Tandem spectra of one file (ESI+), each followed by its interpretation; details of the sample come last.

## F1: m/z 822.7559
89.059:60 95.085:149[C7H11+] 97.101:73[C7H13+] 109.101:93[C8H13+] 121.101:39 123.116:60[C9H15+] 133.085:41 137.133:31 237.222:30 523.474:66[C33H63O4+] 535.472:144[C34H63O4+] 537.487:311[C34H65O4+] 549.488:999[C35H65O4+] 549.587:30 551.503:515[C35H67O4+] 563.503:338[C36H67O4+]
ID: Lipid: TG 48:1 (C51H96O6, [M+NH4]+). Sum composition; the individual chains are not resolved. tR 714 s.

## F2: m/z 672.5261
87.044:93[C4H7O2+] 89.060:999[C4H9O2+] 90.063:136 133.086:609[C6H13O3+] 134.089:128 177.112:134[C8H17O4+] 178.116:40 221.139:33 459.280:130[C20H43O11+] 460.284:182
ID: Ion C34H74NO11+, likely [M+NH4]+ of C34H70O11; structure open. Likely class: Organooxygen compounds. (p = 0.91). tR 676 s.
Candidates for C34H70O11 [M+NH4]+, with the chance of each: CCCCCCCCCCCCCCOCCOCCOCCOCCOCCOCCOCCOCCOCCOCCO: 0.28; CCCCCCCCCCCCC(C)OCCOCCOCCOCCOCCOCCOCCOCCOCCOCCO (in silico): 0.05; something else: 0.67

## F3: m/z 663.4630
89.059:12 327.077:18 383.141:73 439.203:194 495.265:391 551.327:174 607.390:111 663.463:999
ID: No annotation. tR 745 s.

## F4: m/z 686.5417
87.044:138[C4H7O2+] 89.060:999[C4H9O2+] 101.060:66[C5H9O2+] 103.039:37 117.091:42[C6H13O2+] 131.070:37 133.086:659[C6H13O3+] 177.113:157[C8H17O4+] 221.139:57 371.228:36 459.283:147 686.541:125[C35H76NO11+ precursor]
ID: Ion C35H76NO11+, likely [M+NH4]+ of C35H72O11; structure open. (p = 0.91). tR 679 s.
Candidates for C35H72O11 [M+NH4]+, with the chance of each: CCCCCCCCCCCCCCCOCCOCCOCCOCCOCCOCCOCCOCCOCCOCCO: 0.33; CCCCCCCCCCCCCC(C)OCCOCCOCCOCCOCCOCCOCCOCCOCCOCCO (in silico): 0.04; something else: 0.63

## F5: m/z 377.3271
71.965:34 89.060:999 107.070:51[C4H11O3+] 133.086:346 151.097:56[C6H15O4+] 195.123:344[C8H19O5+] 242.823:32
ID: Ion C21H45O5+, likely [M+H]+ of C21H44O5; structure open. Likely class: Organooxygen compounds. (p = 0.97). tR 709 s.
Candidates for C21H44O5 [M+H]+, with the chance of each: 2-[2-[2-(2-tridecoxyethoxy)ethoxy]ethoxy]ethanol, CCCCCCCCCCCCCOCCOCCOCCOCCO: 0.46; 2-[2-[2-[2-(11-methyldodecoxy)ethoxy]ethoxy]ethoxy]ethanol, CC(C)CCCCCCCCCCOCCOCCOCCOCCO: 0.03; something else: 0.51

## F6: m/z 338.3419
67.054:320[C5H7+] 69.070:999[C5H9+] 71.085:278[C5H11+] 81.069:620[C6H9+] 83.085:761[C6H11+] 86.060:151[C4H8NO+] 93.069:238[C7H9+] 95.085:573[C7H11+] 97.064:248[C6H9O+] 97.101:671[C7H13+] 100.075:275[C5H10NO+] 107.085:218[C8H11+] 109.101:342[C8H13+] 111.080:221[C7H11O+] 111.116:202[C8H15+] 114.091:322[C6H12NO+] 121.101:348[C9H13+] 123.116:168[C9H15+] 128.107:193[C7H14NO+] 135.116:391[C10H15+] 149.132:273[C11H17+] 338.342:257[C22H44NO+ precursor]
ID: [M+H]+ of FA 22:1 amide, C22H43NO; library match, given at the level the spectrum supports. The chain is known only by its carbons and double bonds. Compound class: fatty acid amide. tR 744 s.

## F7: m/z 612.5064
87.044:114[C4H7O2+] 89.059:999 131.070:31 133.085:652 177.112:148 221.138:34 283.175:49[C12H27O7+] 327.201:80[C14H31O8+] 371.228:632[C16H35O9+] 612.505:201[C32H70NO9+ precursor]
ID: Ion C32H70NO9+, likely [M+NH4]+ of C32H66O9; structure open. (p = 0.95). tR 681 s.
Candidates for C32H66O9 [M+NH4]+, with the chance of each: CCCCCCCCCCCCCCCCOCCOCCOCCOCCOCCOCCOCCOCCO: 0.49; CCCCCCCCCCCCCCC(C)OCCOCCOCCOCCOCCOCCOCCOCCO (in silico): 0.03; something else: 0.48

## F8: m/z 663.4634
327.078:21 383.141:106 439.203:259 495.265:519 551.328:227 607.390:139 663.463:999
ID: Unknown. tR 754 s.

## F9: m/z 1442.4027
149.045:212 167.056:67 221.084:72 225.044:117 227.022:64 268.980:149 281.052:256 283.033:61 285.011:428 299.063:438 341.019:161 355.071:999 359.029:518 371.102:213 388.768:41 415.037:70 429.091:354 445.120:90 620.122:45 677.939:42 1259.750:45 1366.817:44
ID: No confident match or formula. tR 714 s.

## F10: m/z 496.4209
89.060:999 133.086:562 177.112:129 195.123:54[C8H19O5+] 239.149:49[C10H23O6+] 283.176:647[C12H27O7+]
ID: Ion C26H58NO7+, likely [M+NH4]+ of C26H54O7; structure open. Likely class: Organooxygen compounds. (p = 0.92). tR 700 s.
Candidates for C26H54O7 [M+NH4]+, with the chance of each: 3,6,9,12,15,18-Hexaoxadotriacontan-1-ol, CCCCCCCCCCCCCCOCCOCCOCCOCCOCCOCCO: 0.30; CCCCCCCCCCCCC(C)OCCOCCOCCOCCOCCOCCO (in silico): 0.07; something else: 0.63

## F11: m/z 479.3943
71.085:68[C5H11+] 75.044:34 87.044:32 89.060:999 133.086:421 145.086:49[C7H13O3+] 177.112:84 195.123:40[C8H19O5+] 239.149:32 255.144:48[C10H23O7+] 283.175:199[C12H27O7+]
ID: Ion C26H55O7+, likely [M+H]+ of C26H54O7; structure open. (p = 0.97). tR 683 s.
Candidates for C26H54O7 [M+H]+, with the chance of each: 3,6,9,12,15,18-Hexaoxadotriacontan-1-ol, CCCCCCCCCCCCCCOCCOCCOCCOCCOCCOCCO: 0.29; CCCCCCCCCCCCC(C)OCCOCCOCCOCCOCCOCCO (in silico): 0.05; something else: 0.66

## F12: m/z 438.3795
89.059:999 133.086:590 151.096:56[C6H15O4+] 177.112:78 195.123:64[C8H19O5+] 239.149:647[C10H23O6+]
ID: Ion C23H52NO6+, likely [M+NH4]+ of C23H48O6; structure open. (p = 0.90). tR 693 s.
Candidates for C23H48O6 [M+NH4]+, with the chance of each: 2-[2-[2-[2-(2-tridecoxyethoxy)ethoxy]ethoxy]ethoxy]ethanol, CCCCCCCCCCCCCOCCOCCOCCOCCOCCO: 0.13; CCCCCCCCCCCC(C)OCCOCCOCCOCCOCCO (in silico): 0.08; CCCCCCCC(CCCCC)OCCOCCOCCOCCOCCO: 0.03; something else: 0.76

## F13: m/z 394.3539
87.044:31 89.059:999 107.070:42[C4H11O3+] 133.086:452 151.096:83[C6H15O4+] 177.112:65 183.175:37 195.102:32 195.123:889[C8H19O5+]
ID: Ion C21H48NO5+, likely [M+NH4]+ of C21H44O5; structure open. Likely class: Organooxygen compounds. (p = 0.98). tR 710 s.
Candidates for C21H44O5 [M+NH4]+, with the chance of each: 2-[2-[2-(2-tridecoxyethoxy)ethoxy]ethoxy]ethanol, CCCCCCCCCCCCCOCCOCCOCCOCCO: 0.13; 2-[2-[2-(2-tridecan-7-yloxyethoxy)ethoxy]ethoxy]ethanol, CCCCCCC(CCCCCC)OCCOCCOCCOCCO: 0.06; CCCCCCCCCCCC(C)OCCOCCOCCOCCO (in silico): 0.04; something else: 0.77

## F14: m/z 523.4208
87.044:32 89.060:999 95.086:43[C7H11+] 109.101:31 133.086:552 177.112:107 181.048:30 283.176:87 327.202:119[C14H31O8+] 365.268:84 381.301:43 403.286:45 463.305:158
ID: Ion C28H59O8+, likely [M+H]+ of C28H58O8; structure open. (p = 0.93). tR 686 s.
Candidates for C28H58O8 [M+H]+, with the chance of each: CCCCCCCCCCCCCCOCCOCCOCCOCCOCCOCCOCCO: 0.40; CCCCCCCCCCCCC(C)OCCOCCOCCOCCOCCOCCOCCO (in silico): 0.04; something else: 0.56

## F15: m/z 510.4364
71.085:251[C5H11+] 75.044:58[C3H7O2+] 87.044:99[C4H7O2+] 89.059:999 95.085:31 101.059:89[C5H9O2+] 103.039:63[C4H7O3+] 119.070:65[C5H11O3+] 133.086:450 151.096:50[C6H15O4+] 163.096:48[C7H15O4+] 177.112:153 195.123:149[C8H19O5+] 251.149:38 269.160:317[C11H25O7+] 283.175:334[C12H27O7+] 381.285:176[C19H41O7+] 493.410:40[C27H57O7+ (NH3 lost)] 510.437:43[C27H60NO7+ precursor]
ID: Ion C27H60NO7+, likely [M+NH4]+ of C27H56O7; structure open. (p = 0.90). tR 690 s.
Candidates for C27H56O7 [M+NH4]+, with the chance of each: CCCCCCCCCCCCCCCOCCOCCOCCOCCOCCOCCO: 0.36; CCCCCCCCCCCCCC(C)OCCOCCOCCOCCOCCOCCO (in silico): 0.07; something else: 0.57

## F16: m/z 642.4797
87.044:149[C4H7O2+] 89.060:999[C4H9O2+] 103.039:253[C4H7O3+] 131.070:49[C6H11O3+] 133.086:664[C6H13O3+] 177.112:146[C8H17O4+] 205.107:36 221.139:43[C10H21O5+] 371.228:43[C16H35O9+] 415.254:260[C18H39O10+] 429.234:71[C18H37O11+] 443.249:71[C19H39O11+]
ID: Ion C32H68NO11+, likely [M+NH4]+ of C32H64O11; structure open. Likely class: Carboxylic acids and derivatives. (p = 0.98). tR 677 s.
Candidates for C32H64O11 [M+NH4]+, with the chance of each: CCCCCCCCCCCCCCOC(=O)COCCOCCOCCOCCOCCOCCOCCOCCO (in silico): 0.10; CCCCCCCCCCOCCOCCOCCOCCOCCOCCOCCOCCOCC(=O)OC(C)(C)C: 0.04; something else: 0.86

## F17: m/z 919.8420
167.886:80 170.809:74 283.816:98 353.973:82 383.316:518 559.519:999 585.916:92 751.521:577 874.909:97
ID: No annotation. tR 703 s.

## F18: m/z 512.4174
89.060:999[C4H9O2+] 90.063:191 133.086:593[C6H13O3+] 134.089:192 177.112:96[C8H17O4+] 178.116:48 239.149:41[C10H23O6+] 327.202:312[C14H31O8+] 328.205:345
ID: Ion C26H58NO8+, likely [M+NH4]+ of C26H54O8; structure open. Likely class: Organooxygen compounds. (p = 0.92). tR 707 s.
Candidates for C26H54O8 [M+NH4]+, with the chance of each: Dodecylheptaglycol, CCCCCCCCCCCCOCCOCCOCCOCCOCCOCCOCCO: 0.30; CCCCCCCCCCC(C)OCCOCCOCCOCCOCCOCCOCCO (in silico): 0.05; something else: 0.65

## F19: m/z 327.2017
87.043:39 89.060:999[C4H9O2+] 90.976:133 133.086:281[C6H13O3+]
ID: [M+H]+ of C14H30O8: heptaethylene glycol, OCCOCCOCCOCCOCCOCCOCCO. Likely class: Organooxygen compounds. (p = 0.95). tR 682 s.
Candidates for C14H30O8 [M+H]+, with the chance of each: heptaethylene glycol, OCCOCCOCCOCCOCCOCCOCCO: 0.95; something else: 0.05

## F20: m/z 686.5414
87.044:161[C4H7O2+] 89.060:999[C4H9O2+] 92.024:37 113.131:40 113.954:41 133.086:569[C6H13O3+] 133.852:40 177.112:141[C8H17O4+] 211.207:54 288.234:42 371.228:51[C16H35O9+] 459.282:235 501.756:41 523.469:44
ID: Ion C35H76NO11+, likely [M+NH4]+ of C35H72O11; structure open. (p = 0.91). tR 706 s.
Candidates for C35H72O11 [M+NH4]+, with the chance of each: CCCCCCCCCCCCCCCOCCOCCOCCOCCOCCOCCOCCOCCOCCOCCO: 0.33; CCCCCCCCCCCCCC(C)OCCOCCOCCOCCOCCOCCOCCOCCOCCOCCO (in silico): 0.04; something else: 0.63

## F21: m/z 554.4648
75.044:78[C3H7O2+] 87.044:109[C4H7O2+] 89.060:999 101.060:142[C5H9O2+] 103.039:37 113.132:32 119.070:101[C5H11O3+] 133.086:771 145.086:34 163.097:32 177.112:119 195.123:64[C8H19O5+] 221.139:52 239.149:159[C10H23O6+] 313.187:219[C13H29O8+] 327.203:150 425.313:182 537.438:42 554.468:45[C29H64NO8+ precursor]
ID: Ion C29H64NO8+, likely [M+NH4]+ of C29H60O8; structure open. Likely class: Glycerolipids. (p = 0.91). tR 686 s.

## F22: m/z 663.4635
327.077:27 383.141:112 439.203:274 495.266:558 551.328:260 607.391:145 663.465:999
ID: No confident match or formula. tR 764 s.

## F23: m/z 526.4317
87.044:31 89.060:999 133.086:661 177.112:119 221.139:31 239.149:51[C10H23O6+] 283.176:47[C12H27O7+] 327.202:547[C14H31O8+]
ID: Ion C27H60NO8+, likely [M+NH4]+ of C27H56O8; structure open. (p = 0.99). tR 724 s.
Candidates for C27H56O8 [M+NH4]+, with the chance of each: CCCCCCCCCCCCCOCCOCCOCCOCCOCCOCCOCCO: 0.19; CCCCCCCCCCCC(C)OCCOCCOCCOCCOCCOCCOCCO (in silico): 0.10; something else: 0.71

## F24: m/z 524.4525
87.044:79[C4H7O2+] 89.059:802 133.086:517 177.112:137 195.123:56[C8H19O5+] 239.149:71[C10H23O6+] 283.175:999[C12H27O7+] 524.452:126[C28H62NO7+ precursor]
ID: Ion C28H62NO7+, likely [M+NH4]+ of C28H58O7; structure open. (p = 0.94). tR 682 s.
Candidates for C28H58O7 [M+NH4]+, with the chance of each: CCCCCCCCCCCCCCCCOCCOCCOCCOCCOCCOCCO: 0.45; CCCCCCCCCCCCCCC(C)OCCOCCOCCOCCOCCOCCO (in silico): 0.04; something else: 0.51

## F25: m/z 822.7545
89.059:100 95.085:172[C7H11+] 97.101:62[C7H13+] 109.101:124[C8H13+] 111.116:32 121.101:36 123.116:71[C9H15+] 133.085:96 135.116:49[C10H15+] 137.132:43[C10H17+] 237.222:41[C16H29O+] 523.468:64 535.471:195[C34H63O4+] 537.487:375[C34H65O4+] 549.391:43 549.487:999[C35H65O4+] 551.503:616[C35H67O4+] 563.503:473[C36H67O4+] 577.524:38
ID: [M+NH4]+ of TG 48:1, C51H96O6 (rule-based lipid annotation). Only the total of carbons and double bonds is known. tR 694 s.

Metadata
Organism: Burkholderia
Instrument: Orbitrap ID-X
Extract: methanol pellet extraction
Method: Orbitrap ID-X LC-MS/MS
Dataset: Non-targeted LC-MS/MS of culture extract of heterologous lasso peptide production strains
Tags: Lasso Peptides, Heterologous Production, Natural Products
